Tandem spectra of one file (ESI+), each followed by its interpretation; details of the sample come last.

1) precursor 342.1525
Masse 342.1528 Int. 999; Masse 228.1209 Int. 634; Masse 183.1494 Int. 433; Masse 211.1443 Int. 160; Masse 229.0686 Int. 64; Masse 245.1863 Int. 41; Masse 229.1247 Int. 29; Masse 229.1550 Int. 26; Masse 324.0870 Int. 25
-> Likely formula C14H25NO7 ([M+Na]+, ion C14H25NNaO7+). Class: Carboxylic acids and derivatives. This ion alone may not settle the call. Estimated probability 0.93. It comes off at 2.5 min.
Peak formulas, by exact mass: 228.1209: C9H19NNaO4+; 229.0686: C8H14NaO6+; 342.1528: C14H25NNaO7+ precursor

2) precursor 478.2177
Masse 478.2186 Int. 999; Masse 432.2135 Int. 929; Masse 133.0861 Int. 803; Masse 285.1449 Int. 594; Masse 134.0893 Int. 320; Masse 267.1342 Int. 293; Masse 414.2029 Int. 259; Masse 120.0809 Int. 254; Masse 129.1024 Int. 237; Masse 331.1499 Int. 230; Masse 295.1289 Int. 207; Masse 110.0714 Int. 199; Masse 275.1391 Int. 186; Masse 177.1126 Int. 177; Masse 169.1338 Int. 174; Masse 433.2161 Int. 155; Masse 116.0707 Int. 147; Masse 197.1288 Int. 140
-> Likely formula C23H31N3O8 ([M+H]+, ion C23H32N3O8+). Class: Carboxylic acids and derivatives. Estimated probability 0.93. It comes off at 2.6 min.
Peak formulas, by exact mass: 110.0714: C5H8N3+; 116.0707: C5H10NO2+; 129.1024: C6H13N2O+; 133.0861: C6H13O3+; 169.1338: C9H17N2O+; 177.1126: C8H17O4+; 197.1288: C10H17N2O2+; 267.1342: C13H19N2O4+; 275.1391: C15H19N2O3+; 285.1449: C13H21N2O5+; 295.1289: C14H19N2O5+; 331.1499: C14H23N2O7+; 414.2029: C22H28N3O5+ (loss of CH2O2 + H2O); 432.2135: C22H30N3O6+ (loss of CH2O2); 478.2186: C23H32N3O8+ precursor

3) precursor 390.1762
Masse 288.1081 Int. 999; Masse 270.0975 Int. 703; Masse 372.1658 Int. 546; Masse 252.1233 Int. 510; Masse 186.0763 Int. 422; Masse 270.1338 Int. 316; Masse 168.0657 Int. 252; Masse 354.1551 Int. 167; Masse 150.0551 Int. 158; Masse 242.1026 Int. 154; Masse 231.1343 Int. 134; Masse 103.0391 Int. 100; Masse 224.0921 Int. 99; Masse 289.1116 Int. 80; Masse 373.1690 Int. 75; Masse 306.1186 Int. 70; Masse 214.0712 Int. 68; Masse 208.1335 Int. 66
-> Composition C17H28NO9+; not identified further. Class: Carboxylic acids and derivatives. Estimated probability 1.00. It comes off at 2.6 min.
Peak formulas, by exact mass: 103.0391: C4H7O3+; 150.0551: C8H8NO2+; 168.0657: C8H10NO3+; 186.0763: C8H12NO4+; 208.1335: C12H18NO2+; 214.0712: C9H12NO5+; 224.0921: C11H14NO4+; 242.1026: C11H16NO5+; 252.1233: C13H18NO4+; 270.0975: C12H16NO6+; 270.1338: C13H20NO5+; 288.1081: C12H18NO7+; 306.1186: C12H20NO8+ (loss of C5H8O); 354.1551: C17H24NO7+ (loss of 2 H2O); 372.1658: C17H26NO8+ (loss of H2O)

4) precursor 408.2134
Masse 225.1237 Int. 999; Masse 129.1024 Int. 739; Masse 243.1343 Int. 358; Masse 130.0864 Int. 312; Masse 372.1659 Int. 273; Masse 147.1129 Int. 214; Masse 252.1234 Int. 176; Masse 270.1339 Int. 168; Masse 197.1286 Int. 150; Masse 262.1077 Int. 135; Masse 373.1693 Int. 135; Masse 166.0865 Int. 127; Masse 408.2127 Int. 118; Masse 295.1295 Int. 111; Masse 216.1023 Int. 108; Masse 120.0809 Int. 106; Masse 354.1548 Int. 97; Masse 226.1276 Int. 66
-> Likely formula C20H29N3O6 ([M+H]+, ion C20H30N3O6+). Class: Carboxylic acids and derivatives. Estimated probability 0.99. It comes off at 2.6 min.
Peak formulas, by exact mass: 129.1024: C6H13N2O+; 130.0864: C6H12NO2+; 147.1129: C6H15N2O2+; 166.0865: C9H12NO2+; 197.1286: C10H17N2O2+; 216.1023: C13H14NO2+; 225.1237: C11H17N2O3+; 243.1343: C11H19N2O4+; 252.1234: C13H18NO4+; 262.1077: C14H16NO4+; 270.1339: C13H20NO5+; 295.1295: C14H19N2O5+; 408.2127: C20H30N3O6+ precursor

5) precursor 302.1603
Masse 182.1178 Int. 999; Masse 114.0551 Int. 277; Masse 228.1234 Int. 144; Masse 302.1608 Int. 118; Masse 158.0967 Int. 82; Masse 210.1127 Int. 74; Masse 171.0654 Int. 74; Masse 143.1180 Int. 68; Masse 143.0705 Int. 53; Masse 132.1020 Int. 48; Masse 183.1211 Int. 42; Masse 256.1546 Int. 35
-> Composition C14H24NO6+; not identified further. Estimated probability 0.99. It comes off at 2.6 min.
Peak formulas, by exact mass: 114.0551: C5H8NO2+; 132.1020: C6H14NO2+; 143.0705: C7H11O3+; 158.0967: C11H12N+; 171.0654: C8H11O4+; 182.1178: C10H16NO2+; 210.1127: C11H16NO3+ (loss of C3H8O3); 228.1234: C11H18NO4+ (loss of C3H6O2); 302.1608: C14H24NO6+ precursor

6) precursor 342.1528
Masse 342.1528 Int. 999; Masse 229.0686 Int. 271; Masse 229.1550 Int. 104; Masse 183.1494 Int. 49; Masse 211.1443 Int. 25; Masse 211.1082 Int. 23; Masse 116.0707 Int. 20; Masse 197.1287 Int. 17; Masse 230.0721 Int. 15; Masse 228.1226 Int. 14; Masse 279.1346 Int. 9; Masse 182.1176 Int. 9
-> Likely formula C14H25NO7 ([M+Na]+, ion C14H25NNaO7+). Class: Carboxylic acids and derivatives. This ion alone may not settle the call. Estimated probability 0.93. It comes off at 2.6 min.
Peak formulas, by exact mass: 116.0707: C5H10NO2+; 228.1226: C11H18NO4+; 229.0686: C8H14NaO6+; 342.1528: C14H25NNaO7+ precursor

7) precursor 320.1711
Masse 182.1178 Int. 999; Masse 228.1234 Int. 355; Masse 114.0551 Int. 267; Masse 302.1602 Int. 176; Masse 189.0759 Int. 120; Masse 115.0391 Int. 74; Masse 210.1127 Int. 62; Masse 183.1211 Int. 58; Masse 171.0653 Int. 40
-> Likely formula C14H25NO7 ([M+H]+, ion C14H26NO7+). Class: Carboxylic acids and derivatives. Estimated probability 0.96. It comes off at 2.7 min.
Peak formulas, by exact mass: 114.0551: C5H8NO2+; 115.0391: C5H7O3+; 171.0653: C8H11O4+; 182.1178: C10H16NO2+; 189.0759: C8H13O5+; 210.1127: C11H16NO3+; 228.1234: C11H18NO4+ (loss of C3H8O3); 302.1602: C14H24NO6+ (loss of H2O)

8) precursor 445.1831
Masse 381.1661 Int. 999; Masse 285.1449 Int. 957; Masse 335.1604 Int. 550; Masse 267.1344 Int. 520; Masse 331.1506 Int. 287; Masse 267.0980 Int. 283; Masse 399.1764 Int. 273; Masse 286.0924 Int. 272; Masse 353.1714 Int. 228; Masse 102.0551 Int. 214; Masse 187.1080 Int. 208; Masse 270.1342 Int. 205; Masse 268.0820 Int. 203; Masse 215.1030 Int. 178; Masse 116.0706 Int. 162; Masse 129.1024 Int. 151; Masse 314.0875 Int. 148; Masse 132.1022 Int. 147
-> Likely formula C19H28N2O10 ([M+H]+, ion C19H29N2O10+). Class: Carboxylic acids and derivatives. Estimated probability 0.93. It comes off at 2.7 min.
Peak formulas, by exact mass: 102.0551: C4H8NO2+; 116.0706: C5H10NO2+; 129.1024: C6H13N2O+; 132.1022: C6H14NO2+; 187.1080: C8H15N2O3+; 215.1030: C9H15N2O4+; 267.0980: C12H15N2O5+; 267.1344: C13H19N2O4+; 268.0820: C12H14NO6+; 270.1342: C13H20NO5+; 285.1449: C13H21N2O5+; 286.0924: C12H16NO7+; 314.0875: C13H16NO8+; 331.1506: C14H23N2O7+; 335.1604: C17H23N2O5+; 353.1714: C17H25N2O6+ (loss of C2H4O4); 381.1661: C18H25N2O7+ (loss of CH2O2 + H2O); 399.1764: C18H27N2O8+ (loss of CH2O2)

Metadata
Species: Streptomyces sp. BK208
Acquired on: Q Exactive
Method: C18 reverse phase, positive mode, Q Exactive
Strain: Streptomyces sp. BK208
Material: culture supernatant
Medium: R2A
Extract: methanol-water (1:1)
Title: Populus trees 153 microbial isolates
